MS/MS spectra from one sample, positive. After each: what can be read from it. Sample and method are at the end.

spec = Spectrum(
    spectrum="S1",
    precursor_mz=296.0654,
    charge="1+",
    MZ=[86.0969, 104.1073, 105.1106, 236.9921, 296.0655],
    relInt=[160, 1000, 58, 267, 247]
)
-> Best structure, with high confidence: Glycero-3-phosphocholine, C[N+](C)(C)CCOP(=O)([O-])OCC(O)CO (C8H20NO6P, [M+K]+). RT 15 s.
Assigned peaks: 86.0969: C5H12N+; 104.1073: C5H14NO+ choline; 236.9921: C5H11KO6P+ from *CCOP(=O)([O-])OCC(O)CO; 296.0655: C8H20KNO6P+ precursor
Ranked candidates for C8H20NO6P [M+K]+: Glycero-3-phosphocholine, C[N+](C)(C)CCOP(=O)([O-])OCC(O)CO, p=95%; none of these, p=5%

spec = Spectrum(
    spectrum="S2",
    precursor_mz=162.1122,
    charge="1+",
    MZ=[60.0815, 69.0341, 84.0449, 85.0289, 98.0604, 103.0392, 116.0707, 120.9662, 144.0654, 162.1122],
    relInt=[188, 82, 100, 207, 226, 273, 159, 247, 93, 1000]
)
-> Composition C7H16NO3+; not identified further. RT 17 s.
Assigned peaks: 60.0815: C3H10N+; 69.0341: C4H5O+; 84.0449: C4H6NO+; 85.0289: C4H5O2+; 98.0604: C5H8NO+; 103.0392: C4H7O3+; 116.0707: C5H10NO2+; 162.1122: C7H16NO3+ precursor

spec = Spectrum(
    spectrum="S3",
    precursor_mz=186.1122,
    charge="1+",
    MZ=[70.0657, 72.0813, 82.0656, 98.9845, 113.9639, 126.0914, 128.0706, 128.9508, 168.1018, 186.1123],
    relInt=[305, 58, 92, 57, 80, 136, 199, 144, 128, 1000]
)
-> Composition C9H16NO3+; not identified further. RT 18 s.
Assigned peaks: 70.0657: C4H8N+; 72.0813: C4H10N+; 82.0656: C5H8N+; 126.0914: C7H12NO+; 128.0706: C6H10NO2+; 168.1018: C9H14NO2+; 186.1123: C9H16NO3+ precursor
Ranked candidates for C9H15NO3 [M+H]+: CC(=O)CCN1CCCC1C(=O)O (in silico), p=7%; CC(=O)CC(C)NC1CCOC1=O (in silico), p=3%; none of these, p=90%

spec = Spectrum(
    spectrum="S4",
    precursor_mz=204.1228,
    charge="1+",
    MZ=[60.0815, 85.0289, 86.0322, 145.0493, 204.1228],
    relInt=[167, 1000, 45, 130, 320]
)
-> Putatively Acetylcarnitine (C9H18NO4, [M]+): CC(=O)OC(CC(=O)O)C[N+](C)(C)C. RT 19 s.
Assigned peaks: 60.0815: C3H10N+ protonated trimethylamine; 85.0289: C4H5O2+ acylcarnitine marker; 145.0493: C6H9O4+ from *CC(CC(=O)O)OC(C)=O; 204.1228: C9H18NO4+ precursor

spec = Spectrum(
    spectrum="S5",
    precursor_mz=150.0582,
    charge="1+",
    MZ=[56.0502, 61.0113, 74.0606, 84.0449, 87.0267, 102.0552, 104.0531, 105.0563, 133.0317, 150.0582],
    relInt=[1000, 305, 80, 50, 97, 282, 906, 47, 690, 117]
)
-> Level 2: Methionine | C5H11NO2S | [M+H]+ | C(CC(N)C(=O)O)SC. RT 20 s.
Assigned peaks: 56.0502: C3H6N+; 61.0113: C2H5S+; 74.0606: C3H8NO+; 84.0449: C4H6NO+; 87.0267: C4H7S+; 102.0552: C4H8NO2+; 104.0531: C4H10NS+; 133.0317: C5H9O2S+; 150.0582: C5H12NO2S+ precursor

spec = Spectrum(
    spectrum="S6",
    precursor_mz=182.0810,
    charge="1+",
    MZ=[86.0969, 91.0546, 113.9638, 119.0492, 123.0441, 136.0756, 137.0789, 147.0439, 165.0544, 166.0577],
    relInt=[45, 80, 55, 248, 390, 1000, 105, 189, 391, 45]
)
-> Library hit: Tyrosine; C9H11NO3; [M+H]+; NC(Cc1ccc(O)cc1)C(=O)O. RT 21 s.
Assigned peaks: 91.0546: C7H7+; 119.0492: C8H7O+; 123.0441: C7H7O2+; 136.0756: C8H10NO+; 147.0439: C9H7O2+; 165.0544: C9H9O3+

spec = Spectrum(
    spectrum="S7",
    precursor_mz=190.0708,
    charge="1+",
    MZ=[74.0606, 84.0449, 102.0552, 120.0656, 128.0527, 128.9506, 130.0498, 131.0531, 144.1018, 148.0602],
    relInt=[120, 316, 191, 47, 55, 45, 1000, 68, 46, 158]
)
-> N-acetyl-dl-glutamic acid, C7H11NO5, [M+H]+, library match (level 2). SMILES CC(=O)NC(CCC(=O)O)C(=O)O. RT 21 s.
Assigned peaks: 84.0449: C4H6NO+; 102.0552: C4H8NO2+; 130.0498: C5H8NO3+ from *CC(NC(C)=O)C(=O)O; 148.0602: C5H10NO4+

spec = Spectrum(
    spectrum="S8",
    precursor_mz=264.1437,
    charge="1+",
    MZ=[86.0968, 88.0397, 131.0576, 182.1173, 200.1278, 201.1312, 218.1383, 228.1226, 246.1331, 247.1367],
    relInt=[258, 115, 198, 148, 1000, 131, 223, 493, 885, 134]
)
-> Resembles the [M+H]+ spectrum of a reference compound (CC(C)CC(NC(C=O)C(O)C(O)C(O)CO)C(=O)O, m/z 294.1547); the precursor differs by -CH2O. Formula C11H21NO6, [M+H]+. The scaffold is a hypothesis. RT 23 s.
Assigned peaks: 86.0968: C5H12N+; 88.0397: C3H6NO2+; 182.1173: C10H16NO2+; 200.1278: C10H18NO3+; 218.1383: C10H20NO4+; 228.1226: C11H18NO4+; 246.1331: C11H20NO5+

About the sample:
Organism or sample type: Homo sapiens
Acquired on: Q Exactive
Study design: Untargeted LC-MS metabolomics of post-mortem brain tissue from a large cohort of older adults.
Material: brain tissue
Project: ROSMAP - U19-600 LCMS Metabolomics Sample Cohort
